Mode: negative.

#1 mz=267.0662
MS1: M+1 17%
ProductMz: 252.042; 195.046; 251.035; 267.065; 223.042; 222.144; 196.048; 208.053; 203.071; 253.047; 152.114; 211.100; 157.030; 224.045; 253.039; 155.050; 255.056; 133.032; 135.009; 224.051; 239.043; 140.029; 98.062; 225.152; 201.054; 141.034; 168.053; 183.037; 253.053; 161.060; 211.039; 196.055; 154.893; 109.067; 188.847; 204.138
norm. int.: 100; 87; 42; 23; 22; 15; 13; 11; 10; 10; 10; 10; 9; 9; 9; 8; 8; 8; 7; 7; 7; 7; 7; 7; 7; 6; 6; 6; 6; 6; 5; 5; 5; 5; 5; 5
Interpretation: C16H11O4-; most likely C16H12O4 as [M-H]-. No structure assigned. Class: Isoflavonoids. Confidence 0.94. Retention 6.9 min. Collision energy 15.
Structure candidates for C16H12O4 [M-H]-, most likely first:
24% isoformononetin, COc1ccc2c(=O)c(-c3ccc(O)cc3)coc2c1
7% Formononetin, COc1ccc(-c2coc3cc(O)ccc3c2=O)cc1
4% 7-hydroxy-3-(3-methoxyphenyl)chromen-4-one, COc1cccc(-c2coc3cc(O)ccc3c2=O)c1
65% none of these
Peaks:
155.050 C11H7O-
195.046 C13H7O2-
201.054 C12H9O3-
211.039 C13H7O3-
253.053 C15H9O4-
267.065 C16H11O4- (precursor)

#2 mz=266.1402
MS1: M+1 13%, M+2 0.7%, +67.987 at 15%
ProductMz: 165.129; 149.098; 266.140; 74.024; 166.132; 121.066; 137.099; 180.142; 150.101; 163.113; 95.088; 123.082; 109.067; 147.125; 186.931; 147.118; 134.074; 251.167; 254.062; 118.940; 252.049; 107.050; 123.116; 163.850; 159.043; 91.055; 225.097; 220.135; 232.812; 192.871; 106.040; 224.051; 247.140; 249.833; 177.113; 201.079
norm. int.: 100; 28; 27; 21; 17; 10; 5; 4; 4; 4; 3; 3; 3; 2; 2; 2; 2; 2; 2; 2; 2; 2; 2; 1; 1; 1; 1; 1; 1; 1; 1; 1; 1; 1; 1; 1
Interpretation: Best ion formula, uncertain: C14H20NO4-. Confidence 0.62. Retention 7.2 min. Collision energy 15.
Peaks:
74.024 C2H4NO2-
121.066 C8H9O-
137.099 C9H13O-
149.098 C10H13O-
165.129 C11H17O-
266.140 C14H20NO4- (precursor)

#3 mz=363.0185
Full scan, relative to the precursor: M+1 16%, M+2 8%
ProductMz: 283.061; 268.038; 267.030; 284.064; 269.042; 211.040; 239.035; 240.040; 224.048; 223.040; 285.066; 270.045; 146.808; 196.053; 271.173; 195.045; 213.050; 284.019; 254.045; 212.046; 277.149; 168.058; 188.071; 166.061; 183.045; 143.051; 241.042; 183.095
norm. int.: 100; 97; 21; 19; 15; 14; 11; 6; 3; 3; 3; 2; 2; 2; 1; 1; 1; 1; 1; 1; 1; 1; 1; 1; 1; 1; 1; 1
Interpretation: C16H11O8S-; most likely C16H12O8S as [M-H]-. No structure assigned. Confidence 0.98. Retention 7.6 min. Collision energy 15.
Peaks:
211.040 C13H7O3-
283.061 C16H11O5-

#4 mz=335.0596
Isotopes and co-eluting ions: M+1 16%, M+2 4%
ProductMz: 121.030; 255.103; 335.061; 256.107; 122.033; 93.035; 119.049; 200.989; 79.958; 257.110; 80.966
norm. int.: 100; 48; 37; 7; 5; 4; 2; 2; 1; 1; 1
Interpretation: C16H15O6S-; most likely C16H16O6S as [M-H]-. No structure assigned. Confidence 0.99. Retention 7.6 min. Collision energy 15.
Structure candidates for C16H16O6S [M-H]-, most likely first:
8% COc1ccc(C2COc3cc(OS(=O)(=O)O)ccc3C2)cc1 (in silico)
6% COc1ccc(C2CCc3ccc(OS(=O)(=O)O)cc3O2)cc1 (in silico)
86% none of these
Peaks:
93.035 C6H5O-
121.030 C7H5O2-
255.103 C16H15O3-
335.061 C16H15O6S- (precursor)

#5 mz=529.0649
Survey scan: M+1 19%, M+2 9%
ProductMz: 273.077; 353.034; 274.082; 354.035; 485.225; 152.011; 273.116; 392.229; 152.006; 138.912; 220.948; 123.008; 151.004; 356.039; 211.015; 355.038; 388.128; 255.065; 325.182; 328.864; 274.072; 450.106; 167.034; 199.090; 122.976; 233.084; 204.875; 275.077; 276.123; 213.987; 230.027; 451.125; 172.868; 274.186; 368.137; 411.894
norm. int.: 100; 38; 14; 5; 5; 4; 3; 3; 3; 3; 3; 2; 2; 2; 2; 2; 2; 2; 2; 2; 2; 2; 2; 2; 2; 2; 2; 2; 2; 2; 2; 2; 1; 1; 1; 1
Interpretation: C21H21O14S-; most likely C21H22O14S as [M-H]-. No structure assigned. Confidence 0.95. Retention 8.1 min. Collision energy 15.
Peaks:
273.077 C15H13O5-
353.034 C15H13O8S-

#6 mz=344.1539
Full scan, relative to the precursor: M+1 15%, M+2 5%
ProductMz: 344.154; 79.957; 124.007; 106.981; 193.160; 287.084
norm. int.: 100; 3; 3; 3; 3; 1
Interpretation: C16H26NO5S-; most likely C16H27NO5S as [M-H]-. No structure assigned. Confidence 0.98. Retention 8.2 min. Collision energy 15.
Peaks:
106.981 C2H3O3S-
124.007 C2H6NO3S-
193.160 C13H21O-
344.154 C16H26NO5S- (precursor)

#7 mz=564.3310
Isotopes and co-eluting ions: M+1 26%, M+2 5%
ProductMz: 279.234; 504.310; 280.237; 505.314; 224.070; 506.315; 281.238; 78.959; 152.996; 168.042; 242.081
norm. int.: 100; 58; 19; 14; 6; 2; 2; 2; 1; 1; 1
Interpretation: lysophosphatidylcholine; LPC 18:2; C26H50NO7P; [M+HCOO]-. The chain is known only by its carbons and double bonds. Retention 8.4 min. Collision energy 15.
Peaks:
279.234 C18H31O2-
504.310 C25H47NO7P-

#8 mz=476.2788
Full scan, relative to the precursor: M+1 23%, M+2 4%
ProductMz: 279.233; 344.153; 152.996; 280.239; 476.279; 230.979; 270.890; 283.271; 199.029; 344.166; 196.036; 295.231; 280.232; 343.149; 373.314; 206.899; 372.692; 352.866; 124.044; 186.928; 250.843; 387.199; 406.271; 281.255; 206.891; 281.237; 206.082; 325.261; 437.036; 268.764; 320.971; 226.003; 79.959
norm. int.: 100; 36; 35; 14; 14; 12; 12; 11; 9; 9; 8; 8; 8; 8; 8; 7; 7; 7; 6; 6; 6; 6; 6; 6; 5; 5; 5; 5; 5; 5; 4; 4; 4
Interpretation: Lipid: LPE 18:2 (C23H44NO7P, [M-H]-). Double-bond position and branching are not determined. Retention 8.5 min. Collision energy 15.
Peaks:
152.996 C3H6O5P-
206.082 C11H12NO3-
279.233 C18H31O2-
344.166 C16H27NO5P-
406.271 C20H41NO5P-
476.279 C23H43NO7P- (precursor)

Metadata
Instrument: Waters SYNAPT G2-S
